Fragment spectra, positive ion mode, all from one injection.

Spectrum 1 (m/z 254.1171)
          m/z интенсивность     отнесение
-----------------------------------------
      91.0550            21
     115.0545            34
     130.0645            75      C9H8N+
     131.0695            21
     140.0477            30
     141.0716            33
     142.0656            47     C10H8N+
     143.0760            27
     152.0579            24
     153.0721            63
     154.0703            23
     165.0697            86 C13H9+ (loss of C3H7NO2)
     166.0751           151
     167.0763           101
     167.1042            30
     168.0831            54
     169.0895            20
     179.0871            30
     180.0814           209 C13H10N+ (loss of C3H6O2)
     181.0994           169
     182.0963            53 C13H12N+ (loss of C3H4O2)
     189.0726            26
     190.0757            40
     191.0852            98 C15H11+ (loss of CH5NO2)
     192.0842            61
     193.0877           413   C14H11N+•
     194.0912           112
     205.0830            23
     206.0945            85
     207.1039           138   C15H13N+•
     208.1125           999 C15H14N+ (loss of CH2O2)
     209.1160           197
     210.1275            87 C15H16N+ (loss of CO2)
     226.1260            35
     236.1069            37
     254.1167           879 C16H16NO2+ precursor
Call: C16H16NO2+; most likely C16H15NO2 as [M+H]+. No structure assigned. It comes off at 102 s.

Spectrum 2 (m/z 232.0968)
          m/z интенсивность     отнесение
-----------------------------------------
     110.0601           587     C6H8NO+
     111.0627            34
     114.0574            23
     115.0558            38
     117.0698            30
     121.0284           837     C7H5O2+
     122.0325            69
     127.0559            32
     128.0616            30
     130.0638            23
     131.0848            33
     138.0551           999 C7H8NO2+ (loss of C6H6O)
     139.0593           110
     141.0693            87 C11H9+ (loss of C2H5NO3)
     144.0584            65
     145.0648           209 C10H9O+ (loss of C3H5NO2)
     146.0629            23
     152.0626            70
     153.0699           210 C12H9+ (loss of CH5NO3)
     157.0662            71
     159.0799            84 C11H11O+ (loss of C2H3NO2)
     169.0649            82 C12H9O+ (loss of CH5NO2)
     170.0772            21
     173.0585           117
     173.0956            23
     175.0746            28
     185.0579            26
     186.0918            40
     187.0758           220 C12H11O2+ (loss of CH3NO)
     188.0827            26
     197.0609            35
     212.0752            21
     214.0838            35
     215.0700           191 C13H11O3+ (loss of NH3)
     216.0728            40
     217.0703            25
Call: C13H14NO3+; most likely C13H13NO3 as [M+H]+. No structure assigned. It comes off at 175 s.
Ranked candidates for C13H13NO3 [M+H]+: O=C1NCCC=C1CC(=O)c1ccc(O)cc1: 0.33; O=C1OC(c2ccc(O)cc2)C2=C1NCCC2: 0.03; none of these: 0.64

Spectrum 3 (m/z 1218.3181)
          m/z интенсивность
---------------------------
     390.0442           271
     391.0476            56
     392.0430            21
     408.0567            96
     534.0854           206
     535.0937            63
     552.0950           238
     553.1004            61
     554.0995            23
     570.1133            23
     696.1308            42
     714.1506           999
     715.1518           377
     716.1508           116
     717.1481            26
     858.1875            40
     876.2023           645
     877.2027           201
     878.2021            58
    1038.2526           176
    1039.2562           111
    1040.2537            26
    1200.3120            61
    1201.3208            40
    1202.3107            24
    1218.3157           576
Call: No annotation. It comes off at 200 s.

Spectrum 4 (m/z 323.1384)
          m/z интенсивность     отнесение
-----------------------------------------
      91.0541            45       C7H7+
      96.0825            27
     103.0534            71       C8H7+
     105.0694           137       C8H9+
     117.0619            34
     118.0646            56      C8H8N+
     119.0733            52
     120.0791            41
     130.0641           243
     131.0506            45
     132.0805           521     C9H10N+
     133.0836            78
     133.1474            29
     147.0817            39
     156.0641            28
     169.0770            90    C11H9N2+
     174.0815            29
     176.0333            28
     188.0828            30
     190.1236            30
     194.0756            46
     207.0763            40
     216.1807            30
     219.1132            36
     220.1113           999    C16H14N+
     221.1172           162
     225.0870            33
     253.0901            38
     259.1228           126 C18H15N2+ (loss of CH2O2 + H2O)
     261.1289            33
     277.1290            32
     289.0824            37
     295.0514            30
     298.0972            37
     305.1262            31
     321.1255            39
Call: C19H19N2O3+; most likely C19H18N2O3 as [M+H]+. No structure assigned. It comes off at 219 s.
Ranked candidates for C19H18N2O3 [M+H]+: O=C(CNC(Cc1ccccc1)C(=O)O)c1c[nH]c2ccccc12 (in silico): 0.16; none of these: 0.84

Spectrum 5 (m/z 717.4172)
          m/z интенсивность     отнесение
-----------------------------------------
     120.0809           147     C8H10N+
     132.0986            27
     143.1199            26
     181.0976            23
     185.1653           245  C10H21N2O+
     186.1665            46
     203.0660            21
     209.0884            40
     213.1595           504 C11H21N2O2+
     214.1645            72
     227.1014            24
     229.1544           999 C11H21N2O3+
     230.1580           163
     243.1329            25
     244.1358            24
     247.1430            33
     249.1228           102 C13H17N2O3+
     250.1220            24
     277.1178           175 C14H17N2O4+
     278.1200            30
     312.1534            23
     315.2091            44
     316.2043            21
     340.1860            92 C16H26N3O5+
     342.2164            29
     358.1969            32
     360.2303           219
     376.1864            75 C19H26N3O5+
     404.1788            22
     461.2753            84
     489.2719           193 C25H37N4O6+
     490.2749            76
     505.2656            27
     531.1513            23
     698.3606            22
     717.4185            55 C36H57N6O9+ precursor
Call: C36H57N6O9+; most likely C36H56N6O9 as [M+H]+. No structure assigned. It comes off at 239 s.

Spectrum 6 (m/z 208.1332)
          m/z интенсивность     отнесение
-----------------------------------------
      91.0484            33
      93.0710            44
      94.0626            40
     106.0294            34
     115.0494            40
     121.0505            39
     121.0663            39
     122.0967            78 C8H12N+ (loss of C4H6O2)
     124.0390           103 C6H6NO2+ (loss of C6H12)
     125.0838            33
     133.0538            35
     148.0757           999 C9H10NO+ (loss of C3H8O)
     149.0782           123
     157.1710            28
     166.0134            31
     169.0785            42
     190.1214           307
     191.1271            50
     191.1532            37
     192.1300            27
Call: Composition C12H18NO2+; not identified further. It comes off at 242 s.

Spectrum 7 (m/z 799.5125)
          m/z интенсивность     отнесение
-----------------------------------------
     110.0714            23
     120.0840            37
     183.1183            22
     335.2143            24
     337.2396            21
     371.2600            51
     372.2567            26
     373.2690            31
     383.2786            26
     390.2761            28
     409.1608            43 C22H26NaO6+
     411.2504           999 C24H36NaO4+
     412.2554           226
     413.2626           144
     429.2570            46
     437.1947           224
     438.1986            51
     438.2610            22
     439.1903            26
Call: Composition C48H72NaO8+; not identified further. Likely class: Steroids and steroid derivatives. It comes off at 344 s.

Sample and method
Organism or sample type: Mus musculus
MS platform: impact
Health: healthy
Extract: methanol-water (1:1)
Material: caecum tissue
Method: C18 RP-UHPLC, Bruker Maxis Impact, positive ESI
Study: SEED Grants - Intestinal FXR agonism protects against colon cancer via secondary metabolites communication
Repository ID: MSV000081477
